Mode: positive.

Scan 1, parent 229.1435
81.0337,15% (C5H5O+); 81.0701,14% (C6H9+); 85.1013,51% (C6H13+); 95.0492,13% (C6H7O+); 95.0856,16% (C7H11+); 99.0441,14% (C5H7O2+); 105.0699,10% (C8H9+); 107.0856,9% (C8H11+); 109.0649,10% (C7H9O+); 109.1012,16% (C8H13+); 113.0961,32% (C7H13O+); 119.0856,8% (C9H11+); 123.0804,8% (C8H11O+); 133.1012,29% (C10H13+ (loss of C2H8O4)); 151.0756,11% (C9H11O2+ (loss of C3H10O2)); 151.1119,48% (C10H15O+ (loss of C2H6O3)); 165.1275,100% (C11H17O+ (loss of CH2O2 + H2O)); 169.1225,10% (C10H17O2+ (loss of C2H4O2)); 179.1066,14% (C11H15O2+ (loss of CH6O2)); 193.1224,11% (C12H17O2+ (loss of 2 H2O)); 211.1329,98% (C12H19O3+ (loss of H2O)); 229.1435,41% (precursor)
Annotation: Ion formula C12H21O4+; adduct and structure open. May be an in-source fragment. (p = 1.00). Retention time: 331 s.

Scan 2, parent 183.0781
98.9841,100% (H4O4P+ (loss of C6H12)); 123.0803,3%; 127.0154,36% (C2H8O4P+ (loss of C4H8)); 155.0467,11% (C4H12O4P+ (loss of C2H4))
Annotation: C6H15O4P, seen as [M+H]+; assigned to Triethyl phosphate, CCOP(=O)(OCC)OCC. Class: Organic phosphoric acids and derivatives. (p = 0.98). Retention time: 328 s.
Chance of each structure for C6H15O4P [M+H]+: Triethyl phosphate, CCOP(=O)(OCC)OCC 0.98; not listed 0.02

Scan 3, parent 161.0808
83.0493,27% (C5H7O+ (loss of C2H6O3)); 97.0648,13% (C6H9O+ (loss of CH2O2 + H2O)); 101.0597,12% (C5H9O2+ (loss of C2H4O2)); 111.0440,88% (C6H7O2+ (loss of CH6O2)); 115.0753,100% (C6H11O2+ (loss of CH2O2)); 129.0546,41% (C6H9O3+ (loss of CH4O)); 133.0647,2%; 143.0703,18% (C7H11O3+ (loss of H2O)); 161.0808,9% (precursor)
Annotation: Ion formula C7H13O4+; adduct and structure open. May be an in-source fragment. (p = 1.00). Retention time: 344 s.

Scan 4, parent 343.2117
93.0700,46% (C7H9+); 107.0856,64% (C8H11+); 119.0856,41% (C9H11+); 139.0754,63% (C8H11O2+); 149.0962,77% (C10H13O+); 159.1169,55% (C12H15+); 165.0911,43% (C10H13O2+); 179.1067,100% (C11H15O2+); 187.1117,48% (C13H15O+); 195.1379,54% (C12H19O2+); 205.1224,83%; 217.1589,78% (C15H21O+); 221.1537,63% (C14H21O2+); 233.1172,58%; 235.1693,45% (C15H23O2+); 245.1538,64% (C16H21O2+ (loss of C2H10O4)); 251.1278,62%; 261.1851,54% (C17H25O2+ (loss of CH6O4)); 263.1643,61% (C16H23O3+ (loss of C2H8O3)); 271.1693,48% (C18H23O2+ (loss of H8O4)); 289.1798,87% (C18H25O3+ (loss of 3 H2O)); 307.1903,61% (C18H27O4+ (loss of 2 H2O))
Annotation: Ion formula C18H31O6+; adduct and structure open. (p = 1.00). Retention time: 331 s.

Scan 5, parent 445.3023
86.0966,100% (C5H12N+); 89.0597,2%; 93.0700,2%; 95.0856,2%; 101.0710,8% (C4H9N2O+); 117.0546,2%; 128.1071,5% (C7H14NO+); 129.1024,3%; 132.1022,3%; 144.1385,2%; 173.1286,79% (C8H17N2O2+); 199.1805,3%; 201.1235,38% (C9H17N2O3+); 245.1862,57% (C12H25N2O3+); 264.1958,2%; 269.1855,2%; 314.2076,6% (C15H28N3O4+)
Annotation: Ion C21H41N4O6+, likely [M+H]+ of C21H40N4O6; structure open. (p = 0.98). Retention time: 330 s.

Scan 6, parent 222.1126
149.0234,100% (C8H5O3+ (loss of C4H11N)); 222.1126,89% (precursor)
Annotation: Ion formula C12H16NO3+; adduct and structure open. Class: Benzene and substituted derivatives. (p = 1.00). Retention time: 337 s.

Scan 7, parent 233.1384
83.0493,17% (C5H7O+); 97.0648,15% (C6H9O+); 98.0682,4%; 101.0598,9% (C5H9O2+); 109.1012,4%; 111.0441,100% (C6H7O2+); 115.0392,2%; 115.0754,81% (C6H11O2+); 126.0630,3%; 129.0546,45% (C6H9O3+); 133.1012,3%; 137.0961,3%; 143.0703,89% (C7H11O3+ (loss of C4H10O2)); 147.0653,3%; 151.0753,3%; 161.0809,87% (C7H13O4+ (loss of C4H8O)); 165.0911,3%
Annotation: Ion C11H21O5+, likely [M+H]+ of C11H20O5; structure open. (p = 0.99). Retention time: 348 s.
Chance of each structure for C11H20O5 [M+H]+: 6-O-(4-hydroxybutyl) 1-O-methyl hexanedioate, COC(=O)CCCCC(=O)OCCCCO 0.15; 7-(4-hydroxybutoxy)-7-oxoheptanoic acid, O=C(O)CCCCCC(=O)OCCCCO 0.15; neopentyl glycol adipate, CC(C)(CO)COC(=O)CCCCC(=O)O 0.03; not listed 0.67

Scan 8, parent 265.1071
131.0855,2%; 145.1011,2%; 149.0234,100% (C8H5O3+); 159.1169,2%; 161.0598,5% (C10H9O2+); 187.1115,2%; 189.0546,4% (C11H9O3+ (loss of C3H8O2)); 201.1275,2%; 207.0653,28% (C11H11O4+ (loss of C3H6O)); 219.1373,2%; 247.1320,3%; 265.1065,21% (precursor)
Annotation: Ion formula C14H17O5+; adduct and structure open. (p = 1.00). Retention time: 325 s.

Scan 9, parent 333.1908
93.0699,17% (C7H9+); 97.0648,15% (C6H9O+); 101.0598,14% (C5H9O2+); 111.0441,16% (C6H7O2+); 111.0805,15% (C7H11O+); 121.0649,12% (C8H9O+); 125.0598,16% (C7H9O2+); 129.0546,24% (C6H9O3+); 137.0462,13%; 139.0754,12% (C8H11O2+); 143.0707,22% (C7H11O3+); 149.0599,15% (C9H9O2+); 159.1169,14% (C12H15+); 167.0706,13% (C9H11O3+); 169.1011,22% (C13H13+); 187.1118,40% (C13H15O+); 191.1068,17%; 205.1224,40% (C13H17O2+); 215.1069,23% (C14H15O2+); 233.1173,100% (C14H17O3+); 251.1278,93% (C14H19O4+ (loss of C2H10O3)); 265.1436,32% (C15H21O4+ (loss of CH8O3))
Annotation: Ion C16H29O7+, likely [M+H]+ of C16H28O7; structure open. (p = 0.98). Retention time: 331 s.

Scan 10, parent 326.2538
99.0806,4% (C6H11O+); 101.0962,2%; 115.0755,8% (C6H11O2+); 117.0911,100% (C6H13O2+); 175.1331,33% (C9H19O3+); 193.1435,8% (C9H21O4+); 217.1224,2%; 233.1749,6% (C12H25O4+ (loss of C3H11NO2)); 245.1176,4%; 251.1854,4%; 263.1279,5%; 273.1123,3%; 273.1485,3%; 291.1228,8%; 291.1589,3%; 308.1508,2%; 309.1333,9%; 309.1695,3%; 309.2274,45% (C15H33O6+ (loss of NH3))
Annotation: Ion C15H36NO6+, likely [M+NH4]+ of C15H32O6; structure open. Class: Organooxygen compounds. (p = 1.00). Retention time: 335 s.

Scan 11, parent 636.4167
81.0701,6% (C6H9+); 87.0442,16% (C4H7O2+); 89.0598,100% (C4H9O2+); 99.0805,22% (C6H11O+); 113.0961,3%; 131.0704,5% (C6H11O3+); 133.0860,70% (C6H13O3+); 143.1068,6% (C8H15O2+); 151.0966,2%; 175.0968,2%; 177.1123,15% (C8H17O4+); 187.1329,2%; 195.1226,3%; 221.1385,2%; 231.1593,2%; 239.1489,3%; 283.1752,3%; 327.2012,2%; 619.3906,10% (C28H59O14+ (loss of NH3))
Annotation: Ion C28H62NO14+, likely [M+NH4]+ of C28H58O14; structure open. (p = 0.99). Retention time: 333 s.

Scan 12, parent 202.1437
79.0544,9% (C6H7+); 81.0700,3%; 83.0856,11% (C6H11+); 93.0699,5% (C7H9+); 97.1012,36% (C7H13+); 107.0855,34% (C8H11+ (loss of C2H9NO3)); 109.1012,2%; 111.0804,2%; 124.1121,11% (C8H14N+ (loss of C2H6O3)); 125.0961,52% (C8H13O+ (loss of C2H7NO2)); 135.0804,27% (C9H11O+ (loss of CH9NO2)); 142.1227,14% (C8H16NO+ (loss of C2H4O2)); 152.1070,15% (C9H14NO+ (loss of CH6O2)); 153.0910,22% (C9H13O2+ (loss of CH7NO)); 170.1176,100% (C9H16NO2+ (loss of CH4O)); 171.1015,3%
Annotation: Ion formula C10H20NO3+; adduct and structure open. Class: Fatty Acyls. (p = 1.00). Retention time: 339 s.

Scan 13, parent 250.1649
83.0492,7% (C5H7O+); 97.0647,6% (C6H9O+); 101.0596,4%; 111.0440,58% (C6H7O2+); 115.0752,36% (C6H11O2+); 129.0545,18% (C6H9O3+); 143.0702,99%; 161.0807,100% (C7H13O4+ (loss of C4H11NO))
Annotation: Ion C11H24NO5+, likely [M+NH4]+ of C11H20O5; structure open. (p = 0.99). Retention time: 344 s.
Chance of each structure for C11H20O5 [M+NH4]+: 7-(4-hydroxybutoxy)-7-oxoheptanoic acid, O=C(O)CCCCCC(=O)OCCCCO 0.11; 6-O-(4-hydroxybutyl) 1-O-methyl hexanedioate, COC(=O)CCCCC(=O)OCCCCO 0.08; not listed 0.81

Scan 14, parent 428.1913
104.1070,39%; 241.1230,22%; 273.1126,20%; 283.1331,21% (C18H19O3+); 287.1281,33% (C17H19O4+); 301.1438,31% (C18H21O4+); 305.1387,21% (C17H21O5+); 315.1227,30% (C18H19O5+); 319.1544,21% (C18H23O5+); 329.1385,48% (C19H21O5+ (loss of CH9NO4)); 329.1757,20%; 333.1334,35% (C18H21O6+ (loss of C2H9NO3)); 347.1494,69% (C19H23O6+ (loss of CH7NO3)); 351.1444,22% (C18H23O7+ (loss of C2H7NO2)); 357.1330,28% (C20H21O6+ (loss of H9NO3)); 361.1282,21% (C19H21O7+ (loss of CH9NO2)); 365.1598,43% (C19H25O7+ (loss of CH5NO2)); 375.1439,62% (C20H23O7+ (loss of 2 H2O + NH3)); 375.1820,29%; 393.1548,100% (C20H25O8+ (loss of H2O + NH3)); 393.1930,21%; 411.1652,47% (C20H27O9+ (loss of NH3))
Annotation: Ion formula C20H30NO9+; adduct and structure open. (p = 1.00). Retention time: 333 s.

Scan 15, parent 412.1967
229.1226,16% (C15H17O2+); 243.1378,15% (C16H19O2+); 257.1175,15%; 267.1380,14% (C18H19O2+); 271.1330,19% (C17H19O3+); 285.1487,23% (C18H21O3+); 289.1436,17% (C17H21O4+); 299.1278,20% (C18H19O4+); 303.1591,21% (C18H23O4+); 313.1436,32% (C19H21O4+ (loss of CH9NO4)); 317.1385,22% (C18H21O5+ (loss of C2H9NO3)); 331.1542,53% (C19H23O5+ (loss of CH7NO3)); 335.1490,15% (C18H23O6+ (loss of C2H7NO2)); 341.1383,20% (C20H21O5+ (loss of H9NO3)); 349.1275,17% (C18H21O7+ (loss of C2H9NO)); 349.1650,34% (C19H25O6+ (loss of CH5NO2)); 359.1490,55% (C20H23O6+ (loss of 2 H2O + NH3)); 359.1866,18%; 377.1211,21%; 377.1599,100% (C20H25O7+ (loss of H2O + NH3)); 395.1315,15%; 395.1705,59% (C20H27O8+ (loss of NH3))
Annotation: Ion C20H30NO8+, likely [M+NH4]+ of C20H26O8; structure open. (p = 0.98). Retention time: 346 s.

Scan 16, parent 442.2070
241.1230,26% (C16H17O2+); 283.1333,26% (C18H19O3+); 287.1281,27%; 301.1437,35% (C18H21O4+); 315.1230,28% (C18H19O5+); 315.1595,34% (C19H23O4+); 325.1431,23% (C20H21O4+); 329.1382,39% (C19H21O5+); 343.1543,52% (C20H23O5+ (loss of CH9NO4)); 347.1125,24% (C18H19O7+ (loss of C3H13NO2)); 347.1495,39% (C19H23O6+ (loss of C2H9NO3)); 361.1273,32% (C19H21O7+ (loss of C2H11NO2)); 361.1653,72% (C20H25O6+ (loss of CH7NO3)); 365.1602,25% (C19H25O7+ (loss of C2H7NO2)); 371.1485,33% (C21H23O6+ (loss of H9NO3)); 375.1450,24% (C20H23O7+ (loss of CH9NO2)); 379.1380,30% (C19H23O8+ (loss of C2H9NO)); 379.1757,37% (C20H27O7+ (loss of CH5NO2)); 389.1596,83% (C21H25O7+ (loss of 2 H2O + NH3)); 407.1313,44%; 407.1706,100% (C21H27O8+ (loss of H2O + NH3)); 425.1895,40%
Annotation: Ion C21H32NO9+, likely [M+NH4]+ of C21H28O9; structure open. (p = 0.98). Retention time: 343 s.

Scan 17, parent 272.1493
100.0758,11% (C5H10NO+); 111.0441,10% (C6H7O2+); 115.0754,28% (C6H11O2+); 130.0863,34% (C6H12NO2+); 135.0804,4% (C9H11O+); 138.0914,29% (C8H12NO+); 163.0755,5% (C10H11O2+); 166.0863,25% (C9H12NO2+); 177.0911,6% (C11H13O2+ (loss of C2H9NO3)); 180.1016,8% (C10H14NO2+ (loss of C3H8O3)); 191.1068,5% (C12H15O2+ (loss of CH7NO3)); 195.1017,4% (C11H15O3+ (loss of C2H7NO2)); 198.1126,7% (C10H16NO3+ (loss of C3H6O2)); 209.1173,4% (C12H17O3+ (loss of CH5NO2)); 212.1282,29% (C11H18NO3+ (loss of C2H4O2)); 219.1025,4% (C13H15O3+ (loss of 2 H2O + NH3)); 223.0967,7% (C12H15O4+ (loss of CH7NO)); 230.1389,100% (C11H20NO4+ (loss of C2H2O)); 237.1123,10% (C13H17O4+ (loss of H2O + NH3)); 240.1232,55% (C12H18NO4+ (loss of CH4O)); 255.1226,8% (C13H19O5+ (loss of NH3)); 272.1481,9% (precursor)
Annotation: Best ion formula, uncertain: C13H22NO5+. (p = 0.85). Retention time: 344 s.

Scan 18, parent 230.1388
93.0699,4% (C7H9+); 95.0492,42% (C6H7O+); 99.0441,5% (C5H7O2+); 107.0855,7% (C8H11+); 109.1012,6% (C8H13+); 110.0968,4%; 115.0754,62% (C6H11O2+); 121.1014,4%; 135.0806,4%; 138.0635,4%; 138.0914,100% (C8H12NO+ (loss of C3H8O3)); 149.0962,14% (C10H13O+ (loss of CH7NO3)); 153.0911,4% (C9H13O2+ (loss of C2H7NO2)); 155.0704,35% (C8H11O3+ (loss of C3H9NO)); 166.0863,45% (C9H12NO2+ (loss of C2H8O2)); 167.1068,14% (C10H15O2+ (loss of CH5NO2)); 170.1175,13% (C9H16NO2+ (loss of C2H4O2)); 177.0911,10% (C11H13O2+ (loss of 2 H2O + NH3)); 195.1018,17% (C11H15O3+ (loss of H2O + NH3)); 198.1120,6% (C10H16NO3+ (loss of CH4O)); 213.1122,16% (C11H17O4+ (loss of NH3)); 230.1387,65% (precursor)
Annotation: Ion formula C11H20NO4+; adduct and structure open. (p = 1.00). Retention time: 338 s.

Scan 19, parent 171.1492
83.0857,13% (C6H11+ (loss of C3H8N2O)); 89.0710,79% (C3H9N2O+ (loss of C6H10)); 100.1121,3%; 111.0805,2%; 171.1492,100% (precursor)
Annotation: Ion C9H19N2O+, likely [M+H]+ of C9H18N2O; structure open. (p = 0.93). Retention time: 339 s.
Chance of each structure for C9H18N2O [M+H]+: 2-amino-N-cyclohexylpropanamide, CC(N)C(=O)NC1CCCCC1 0.08; 2-(methylamino)-N-(1-methylcyclopentyl)acetamide, CNCC(=O)NC1(C)CCCC1 0.04; 1-Cyclohexyl-3-ethylurea, CCNC(=O)NC1CCCCC1 0.04; not listed 0.84

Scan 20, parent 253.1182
93.0700,2% (C7H9+); 105.0699,2% (C8H9+); 107.0856,4% (C8H11+); 119.0856,3% (C9H11+); 121.1012,2% (C9H13+); 133.0760,4% (C8H9N2+); 133.1012,3% (C10H13+); 147.0553,3% (C8H7N2O+); 147.0804,2% (C10H11O+); 147.1170,2% (C11H15+); 161.0711,42% (C9H9N2O+ (loss of C3H8O3)); 161.0960,2% (C11H13O+ (loss of CH4N2O3)); 175.0754,2% (C11H11O2+ (loss of CH6N2O2)); 175.1118,3%; 189.0661,7% (C10H9N2O2+ (loss of C2H8O2)); 189.1273,2%; 193.0982,10% (C10H13N2O2+ (loss of C2H4O2)); 194.1050,8% (C10H14N2O2+•); 217.1225,3%; 221.0924,40% (C11H13N2O3+ (loss of CH4O)); 235.1328,4%; 253.1187,100% (precursor)
Annotation: Ion C12H17N2O4+, likely [M+H]+ of C12H16N2O4; structure open. (p = 0.97). Retention time: 345 s.
Chance of each structure for C12H16N2O4 [M+H]+: methyl 3-[5-(3-methoxy-3-oxopropyl)pyrazin-2-yl]propanoate, COC(=O)CCc1cnc(CCC(=O)OC)cn1 0.11; not listed 0.89

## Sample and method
Source given for the study: environmental samples
MS platform: Q Exactive
Study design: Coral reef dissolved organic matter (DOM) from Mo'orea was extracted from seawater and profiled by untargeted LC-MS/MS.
Method: Q Exactive LC-MS/MS, PPL extract
Setting: coral reef, Mo'orea
Material: seawater DOM (PPL extract)
Dataset: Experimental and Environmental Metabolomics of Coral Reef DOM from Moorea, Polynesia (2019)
